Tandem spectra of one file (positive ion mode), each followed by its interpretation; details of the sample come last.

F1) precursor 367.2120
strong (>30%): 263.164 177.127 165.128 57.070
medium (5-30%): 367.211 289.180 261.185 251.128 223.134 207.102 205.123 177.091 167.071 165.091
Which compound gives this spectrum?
The ion is C20H31O6+. (p = 0.94). Observed at 4.1 min.
Annotated peaks: 367.211 C20H31O6+ (precursor); 289.180 C18H25O3+ loss of C2H6O3; 263.164 C16H23O3+; 261.185 C17H25O2+; 251.128 C14H19O4+; 223.134 C13H19O3+; 207.102 C12H15O3+; 205.123 C13H17O2+; 177.127 C12H17O+; 177.091 C11H13O2+; 167.071 C9H11O3+; 165.128 C11H17O+; 165.091 C10H13O2+; 57.070 C4H9+

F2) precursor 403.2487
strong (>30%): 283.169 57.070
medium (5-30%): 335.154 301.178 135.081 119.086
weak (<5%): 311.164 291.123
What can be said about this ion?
Ion C24H35O5+, likely [M+H]+ of C24H34O5; structure open. (p = 0.73). Observed at 4.1 min.
Annotated peaks: 291.123 C16H19O5+; 283.169 C19H23O2+; 135.081 C9H11O+; 119.086 C9H11+; 57.070 C4H9+

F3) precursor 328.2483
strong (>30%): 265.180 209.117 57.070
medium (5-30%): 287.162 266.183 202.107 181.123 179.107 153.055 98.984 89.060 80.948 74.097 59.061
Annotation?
Ion C18H34NO4+, likely [M+NH4]+ of C18H30O4; structure open. (p = 0.94). Observed at 4.1 min.
Annotated peaks: 265.180 C16H25O3+ loss of C2H9NO; 202.107 C9H16NO4+; 181.123 C11H17O2+; 179.107 C11H15O2+; 153.055 C8H9O3+; 57.070 C4H9+

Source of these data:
Source given for the study: environmental samples
Mass spectrometer: Q Exactive
Study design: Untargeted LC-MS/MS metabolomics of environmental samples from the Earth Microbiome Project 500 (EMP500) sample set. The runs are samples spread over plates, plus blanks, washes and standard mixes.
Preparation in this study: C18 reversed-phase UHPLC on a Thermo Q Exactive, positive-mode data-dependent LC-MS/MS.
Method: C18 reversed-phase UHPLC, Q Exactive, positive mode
Project: EMP 500 Metabolomics
Keywords: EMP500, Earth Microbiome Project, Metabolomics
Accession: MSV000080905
